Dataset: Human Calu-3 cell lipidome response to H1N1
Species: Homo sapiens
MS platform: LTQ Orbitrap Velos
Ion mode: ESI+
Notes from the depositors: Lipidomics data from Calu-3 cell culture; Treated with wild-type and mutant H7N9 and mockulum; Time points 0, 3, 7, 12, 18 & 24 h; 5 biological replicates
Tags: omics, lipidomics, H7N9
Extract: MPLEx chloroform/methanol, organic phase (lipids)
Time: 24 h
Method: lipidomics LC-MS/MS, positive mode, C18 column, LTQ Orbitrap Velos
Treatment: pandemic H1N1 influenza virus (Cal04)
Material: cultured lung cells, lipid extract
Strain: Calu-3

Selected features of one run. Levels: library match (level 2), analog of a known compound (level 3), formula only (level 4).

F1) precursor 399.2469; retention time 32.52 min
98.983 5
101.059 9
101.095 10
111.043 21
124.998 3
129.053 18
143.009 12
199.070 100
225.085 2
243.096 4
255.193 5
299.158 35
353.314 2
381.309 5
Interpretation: C18H39O7P, [M+H]+: Tri(butoxyethyl)phosphate or an isomer (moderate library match). CCCCOCCOP(=O)(OCCOCCCC)OCCOCCCC.
Peak formulas, by exact mass: 98.983: H4O4P+ | 101.095: C6H13O+ | 124.998: C2H6O4P+ | 143.009: C2H8O5P+ | 199.070: C6H16O5P+ | 243.096: C8H20O6P+ (loss of C10H20O) | 299.158: C12H28O6P+ (loss of C6H12O)

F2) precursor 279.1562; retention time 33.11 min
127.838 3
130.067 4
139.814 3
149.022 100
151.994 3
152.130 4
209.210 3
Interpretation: Ion C16H23O4+, likely [M+H]+ of C16H22O4; structure open. Estimated probability 0.96.
Peak formulas, by exact mass: 149.022: C8H5O3+ (loss of C8H18O)
Chance of each structure for C16H22O4 [M+H]+: Dibutyl phthalate, CCCCOC(=O)c1ccccc1C(=O)OCCCC, p=0.23 | Octyl hydrogen phthalate, CCCCCCCCOC(=O)c1ccccc1C(=O)O, p=0.05 | Diisobutyl phthalate, CC(C)COC(=O)c1ccccc1C(=O)OCC(C)C, p=0.04 | none of these, p=0.68

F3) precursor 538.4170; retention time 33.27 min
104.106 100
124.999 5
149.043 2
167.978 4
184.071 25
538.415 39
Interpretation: Ion formula C28H61NO6P+; adduct and structure open. Estimated probability 1.00.
Peak formulas, by exact mass: 104.106: C5H14NO+ | 124.999: C2H6O4P+ | 184.071: C5H15NO4P+ | 538.415: precursor

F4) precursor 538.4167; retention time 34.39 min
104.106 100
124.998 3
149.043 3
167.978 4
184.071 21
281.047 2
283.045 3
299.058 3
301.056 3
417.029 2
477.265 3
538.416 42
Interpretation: Ion C28H61NO6P+, likely [M+H]+ of C28H60NO6P; structure open. Estimated probability 0.98.
Peak formulas, by exact mass: 104.106: C5H14NO+ | 184.071: C5H15NO4P+ | 538.416: precursor

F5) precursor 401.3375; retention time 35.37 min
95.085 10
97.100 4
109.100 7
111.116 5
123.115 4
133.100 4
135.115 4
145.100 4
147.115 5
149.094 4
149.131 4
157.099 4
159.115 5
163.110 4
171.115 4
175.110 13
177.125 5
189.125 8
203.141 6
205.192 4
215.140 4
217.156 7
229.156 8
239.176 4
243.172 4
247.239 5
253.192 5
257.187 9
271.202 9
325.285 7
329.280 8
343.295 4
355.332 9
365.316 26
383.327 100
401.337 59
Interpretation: Ion formula C27H45O2+; adduct and structure open. Estimated probability 1.00.
Peak formulas, by exact mass: 95.085: C7H11+ | 97.100: C7H13+ | 109.100: C8H13+ | 111.116: C8H15+ | 123.115: C9H15+ | 135.115: C10H15+ | 147.115: C11H15+ | 149.094: C10H13O+ | 157.099: C12H13+ | 159.115: C12H15+ | 175.110: C12H15O+ | 177.125: C12H17O+ | 189.125: C13H17O+ | 203.141: C14H19O+ (loss of C13H26O) | 215.140: C15H19O+ (loss of C12H26O) | 217.156: C15H21O+ (loss of C12H24O) | 229.156: C16H21O+ (loss of C11H24O) | 243.172: C17H23O+ (loss of C10H22O) | 247.239: C18H31+ (loss of C9H14O2) | 257.187: C18H25O+ (loss of C9H20O) | 271.202: C19H27O+ (loss of C8H18O) | 325.285: C24H37+ (loss of C3H8O2) | 329.280: C23H37O+ (loss of C4H8O) | 355.332: C26H43+ (loss of CH2O2) | 365.316: C27H41+ (loss of 2 H2O) | 383.327: C27H43O+ (loss of H2O) | 401.337: precursor

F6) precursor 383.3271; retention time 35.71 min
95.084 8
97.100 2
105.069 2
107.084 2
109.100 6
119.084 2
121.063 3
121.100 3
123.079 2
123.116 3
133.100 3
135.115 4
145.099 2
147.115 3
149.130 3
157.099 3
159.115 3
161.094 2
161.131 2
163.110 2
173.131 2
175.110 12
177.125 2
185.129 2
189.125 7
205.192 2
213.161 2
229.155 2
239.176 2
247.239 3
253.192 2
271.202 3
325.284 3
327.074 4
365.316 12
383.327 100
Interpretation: Ion formula C27H43O+; adduct and structure open. Likely class: Steroids and steroid derivatives. Estimated probability 1.00.
Peak formulas, by exact mass: 95.084: C7H11+ | 97.100: C7H13+ | 105.069: C8H9+ | 107.084: C8H11+ | 109.100: C8H13+ | 119.084: C9H11+ | 121.063: C8H9O+ | 121.100: C9H13+ | 123.079: C8H11O+ | 123.116: C9H15+ | 133.100: C10H13+ | 135.115: C10H15+ | 145.099: C11H13+ | 147.115: C11H15+ | 149.130: C11H17+ | 157.099: C12H13+ | 159.115: C12H15+ | 161.094: C11H13O+ | 161.131: C12H17+ | 163.110: C11H15O+ | 173.131: C13H17+ | 175.110: C12H15O+ | 177.125: C12H17O+ | 189.125: C13H17O+ (loss of C14H26) | 205.192: C15H25+ (loss of C12H18O) | 213.161: C16H21+ (loss of C11H22O) | 229.155: C16H21O+ (loss of C11H22) | 239.176: C18H23+ (loss of C9H20O) | 247.239: C18H31+ (loss of C9H12O) | 253.192: C19H25+ (loss of C8H18O) | 271.202: C19H27O+ (loss of C8H16) | 365.316: C27H41+ (loss of H2O) | 383.327: precursor

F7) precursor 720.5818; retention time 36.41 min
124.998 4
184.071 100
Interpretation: [M+H]+ of PC O-32:0, C40H82NO7P. Estimated probability 0.92.
Peak formulas, by exact mass: 184.071: C5H15NO4P+

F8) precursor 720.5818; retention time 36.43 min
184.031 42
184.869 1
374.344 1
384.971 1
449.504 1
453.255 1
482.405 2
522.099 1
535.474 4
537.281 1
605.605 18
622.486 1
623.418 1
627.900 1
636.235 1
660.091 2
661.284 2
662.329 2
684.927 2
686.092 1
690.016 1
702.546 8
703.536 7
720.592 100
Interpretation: Unknown.

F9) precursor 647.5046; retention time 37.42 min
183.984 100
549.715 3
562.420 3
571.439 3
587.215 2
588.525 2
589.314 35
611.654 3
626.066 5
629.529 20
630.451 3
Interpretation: Not annotated.

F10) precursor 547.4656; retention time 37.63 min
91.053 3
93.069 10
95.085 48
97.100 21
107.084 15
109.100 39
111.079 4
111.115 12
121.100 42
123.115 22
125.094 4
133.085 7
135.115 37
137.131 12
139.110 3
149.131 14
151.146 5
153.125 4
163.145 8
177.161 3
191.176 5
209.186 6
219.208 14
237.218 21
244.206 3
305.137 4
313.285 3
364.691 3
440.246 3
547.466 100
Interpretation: Ion C35H63O4+, likely [M+H-H2O]+ of C35H64O5; structure open. Estimated probability 0.91.
Peak formulas, by exact mass: 91.053: C7H7+ | 93.069: C7H9+ | 95.085: C7H11+ | 97.100: C7H13+ | 107.084: C8H11+ | 109.100: C8H13+ | 111.079: C7H11O+ | 111.115: C8H15+ | 121.100: C9H13+ | 123.115: C9H15+ | 125.094: C8H13O+ | 135.115: C10H15+ | 137.131: C10H17+ | 139.110: C9H15O+ | 149.131: C11H17+ | 151.146: C11H19+ | 153.125: C10H17O+ | 163.145: C12H19+ | 177.161: C13H21+ | 219.208: C16H27+ | 237.218: C16H29O+ | 313.285: C23H37+ | 547.466: precursor

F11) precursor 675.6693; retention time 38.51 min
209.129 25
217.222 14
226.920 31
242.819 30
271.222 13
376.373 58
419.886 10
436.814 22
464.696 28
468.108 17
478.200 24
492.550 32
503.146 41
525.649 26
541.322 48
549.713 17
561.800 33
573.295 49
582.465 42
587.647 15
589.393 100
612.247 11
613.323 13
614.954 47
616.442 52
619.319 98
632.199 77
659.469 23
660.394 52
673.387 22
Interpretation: Unknown.

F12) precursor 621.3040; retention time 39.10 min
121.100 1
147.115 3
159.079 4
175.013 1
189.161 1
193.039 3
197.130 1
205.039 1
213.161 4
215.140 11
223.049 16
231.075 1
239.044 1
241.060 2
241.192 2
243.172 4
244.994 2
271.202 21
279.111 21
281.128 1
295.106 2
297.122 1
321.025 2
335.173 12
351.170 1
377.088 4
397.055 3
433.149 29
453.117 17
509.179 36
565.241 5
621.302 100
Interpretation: Ion C33H51O7P2+, likely [M+H]+ of C33H50O7P2; structure open. Estimated probability 0.96.
Peak formulas, by exact mass: 147.115: C11H15+ | 159.079: C11H11O+ | 213.161: C16H21+ | 215.140: C15H19O+ | 223.049: C11H12O3P+ | 241.060: C11H14O4P+ | 241.192: C18H25+ | 243.172: C17H23O+ | 271.202: C19H27O+ | 279.111: C15H20O3P+ | 295.106: C15H20O4P+ | 297.122: C15H22O4P+ | 321.025: C11H15O7P2+ | 335.173: C19H28O3P+ | 377.088: C15H23O7P2+ | 397.055: C17H19O7P2+ | 433.149: C19H31O7P2+ (loss of C14H20) | 453.117: C21H27O7P2+ (loss of C12H24) | 509.179: C25H35O7P2+ (loss of C8H16) | 565.241: C29H43O7P2+ (loss of C4H8) | 621.302: precursor
Chance of each structure for C33H50O7P2 [M+H]+: CC(C)(C)c1ccc(OP2OCC3(CO2)COP(=O)(Oc2ccc(C(C)(C)C)cc2C(C)(C)C)OC3)c(C(C)(C)C)c1, p=0.30 | CC(C)(C)c1ccc(OP2(=O)OCC3(CO2)COP(=O)(c2ccc(C(C)(C)C)cc2C(C)(C)C)OC3)c(C(C)(C)C)c1 (in silico), p=0.04 | none of these, p=0.66

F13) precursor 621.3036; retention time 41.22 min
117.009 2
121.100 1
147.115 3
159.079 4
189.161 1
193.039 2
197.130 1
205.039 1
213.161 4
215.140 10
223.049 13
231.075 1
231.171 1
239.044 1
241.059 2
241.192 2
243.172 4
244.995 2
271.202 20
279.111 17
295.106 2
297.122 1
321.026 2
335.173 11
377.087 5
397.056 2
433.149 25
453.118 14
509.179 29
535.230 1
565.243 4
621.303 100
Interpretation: Ion C33H51O7P2+, likely [M+H]+ of C33H50O7P2; structure open. Estimated probability 0.96.
Peak formulas, by exact mass: 147.115: C11H15+ | 159.079: C11H11O+ | 197.130: C15H17+ | 213.161: C16H21+ | 215.140: C15H19O+ | 223.049: C11H12O3P+ | 241.059: C11H14O4P+ | 241.192: C18H25+ | 243.172: C17H23O+ | 244.995: C5H11O7P2+ | 271.202: C19H27O+ | 279.111: C15H20O3P+ | 295.106: C15H20O4P+ | 321.026: C11H15O7P2+ | 335.173: C19H28O3P+ | 377.087: C15H23O7P2+ | 397.056: C17H19O7P2+ | 433.149: C19H31O7P2+ (loss of C14H20) | 453.118: C21H27O7P2+ (loss of C12H24) | 509.179: C25H35O7P2+ (loss of C8H16) | 621.303: precursor
Chance of each structure for C33H50O7P2 [M+H]+: CC(C)(C)c1ccc(OP2OCC3(CO2)COP(=O)(Oc2ccc(C(C)(C)C)cc2C(C)(C)C)OC3)c(C(C)(C)C)c1, p=0.30 | CC(C)(C)c1ccc(OP2(=O)OCC3(CO2)COP(=O)(c2ccc(C(C)(C)C)cc2C(C)(C)C)OC3)c(C(C)(C)C)c1 (in silico), p=0.04 | none of these, p=0.66

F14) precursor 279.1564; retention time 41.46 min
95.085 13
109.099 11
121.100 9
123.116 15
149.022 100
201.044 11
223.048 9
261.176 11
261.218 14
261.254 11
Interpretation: Ion C16H23O4+, likely [M+H]+ of C16H22O4; structure open. Likely class: Benzene and substituted derivatives. Estimated probability 0.97.
Peak formulas, by exact mass: 95.085: C7H11+ (loss of C9H12O4) | 109.099: C8H13+ (loss of C8H10O4) | 121.100: C9H13+ (loss of C7H10O4) | 123.116: C9H15+ (loss of C7H8O4) | 149.022: C8H5O3+ (loss of C8H18O)
Chance of each structure for C16H22O4 [M+H]+: Dibutyl phthalate, CCCCOC(=O)c1ccccc1C(=O)OCCCC, p=0.30 | Diisobutyl phthalate, CC(C)COC(=O)c1ccccc1C(=O)OCC(C)C, p=0.05 | none of these, p=0.65

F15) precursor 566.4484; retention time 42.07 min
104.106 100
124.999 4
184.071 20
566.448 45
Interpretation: Ion formula C30H65NO6P+; adduct and structure open. Estimated probability 1.00.
Peak formulas, by exact mass: 104.106: C5H14NO+ | 184.071: C5H15NO4P+ | 566.448: precursor

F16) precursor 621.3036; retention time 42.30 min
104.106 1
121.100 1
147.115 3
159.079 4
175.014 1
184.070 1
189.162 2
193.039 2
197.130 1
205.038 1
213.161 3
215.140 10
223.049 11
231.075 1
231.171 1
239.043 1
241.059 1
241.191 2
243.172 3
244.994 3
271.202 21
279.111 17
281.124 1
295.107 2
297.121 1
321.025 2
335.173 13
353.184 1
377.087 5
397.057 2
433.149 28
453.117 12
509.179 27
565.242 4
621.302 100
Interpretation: Ion C33H51O7P2+, likely [M+H]+ of C33H50O7P2; structure open. Likely class: Benzene and substituted derivatives. Estimated probability 0.96.
Peak formulas, by exact mass: 121.100: C9H13+ | 147.115: C11H15+ | 159.079: C11H11O+ | 189.162: C14H21+ | 197.130: C15H17+ | 213.161: C16H21+ | 215.140: C15H19O+ | 223.049: C11H12O3P+ | 231.075: C10H16O4P+ | 243.172: C17H23O+ | 244.994: C5H11O7P2+ | 271.202: C19H27O+ | 279.111: C15H20O3P+ | 295.107: C15H20O4P+ | 321.025: C11H15O7P2+ | 335.173: C19H28O3P+ | 377.087: C15H23O7P2+ | 433.149: C19H31O7P2+ (loss of C14H20) | 453.117: C21H27O7P2+ (loss of C12H24) | 509.179: C25H35O7P2+ (loss of C8H16) | 565.242: C29H43O7P2+ (loss of C4H8) | 621.302: precursor
Chance of each structure for C33H50O7P2 [M+H]+: CC(C)(C)c1ccc(OP2OCC3(CO2)COP(=O)(Oc2ccc(C(C)(C)C)cc2C(C)(C)C)OC3)c(C(C)(C)C)c1, p=0.30 | CC(C)(C)c1ccc(OP2(=O)OCC3(CO2)COP(=O)(c2ccc(C(C)(C)C)cc2C(C)(C)C)OC3)c(C(C)(C)C)c1 (in silico), p=0.04 | none of these, p=0.66

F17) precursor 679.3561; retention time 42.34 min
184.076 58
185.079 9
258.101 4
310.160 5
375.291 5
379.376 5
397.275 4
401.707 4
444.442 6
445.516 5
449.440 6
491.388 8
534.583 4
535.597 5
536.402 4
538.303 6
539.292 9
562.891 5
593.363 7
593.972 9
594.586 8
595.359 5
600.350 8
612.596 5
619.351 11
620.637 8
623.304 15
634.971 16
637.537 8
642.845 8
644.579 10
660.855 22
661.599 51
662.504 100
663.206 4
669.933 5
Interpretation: Unknown.

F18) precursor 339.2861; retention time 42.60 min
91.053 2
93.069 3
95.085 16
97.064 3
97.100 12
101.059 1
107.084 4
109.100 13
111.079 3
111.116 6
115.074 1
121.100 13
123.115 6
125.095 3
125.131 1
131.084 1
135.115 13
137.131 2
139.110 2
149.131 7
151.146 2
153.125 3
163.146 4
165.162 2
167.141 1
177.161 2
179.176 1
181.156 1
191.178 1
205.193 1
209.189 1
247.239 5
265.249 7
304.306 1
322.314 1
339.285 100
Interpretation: Ion formula C21H39O3+; adduct and structure open. Estimated probability 1.00.
Peak formulas, by exact mass: 91.053: C7H7+ | 93.069: C7H9+ | 95.085: C7H11+ | 97.064: C6H9O+ | 97.100: C7H13+ | 107.084: C8H11+ | 109.100: C8H13+ | 111.079: C7H11O+ | 111.116: C8H15+ | 115.074: C6H11O2+ | 121.100: C9H13+ | 123.115: C9H15+ | 125.095: C8H13O+ | 125.131: C9H17+ | 131.084: C10H11+ | 135.115: C10H15+ | 137.131: C10H17+ | 139.110: C9H15O+ | 149.131: C11H17+ (loss of C10H22O3) | 151.146: C11H19+ (loss of C10H20O3) | 153.125: C10H17O+ (loss of C11H22O2) | 163.146: C12H19+ (loss of C9H20O3) | 165.162: C12H21+ (loss of C9H18O3) | 167.141: C11H19O+ (loss of C10H20O2) | 177.161: C13H21+ (loss of C8H18O3) | 181.156: C12H21O+ (loss of C9H18O2) | 191.178: C14H23+ (loss of C7H16O3) | 205.193: C15H25+ (loss of C6H14O3) | 247.239: C18H31+ (loss of C3H8O3) | 265.249: C18H33O+ (loss of C3H6O2) | 339.285: precursor
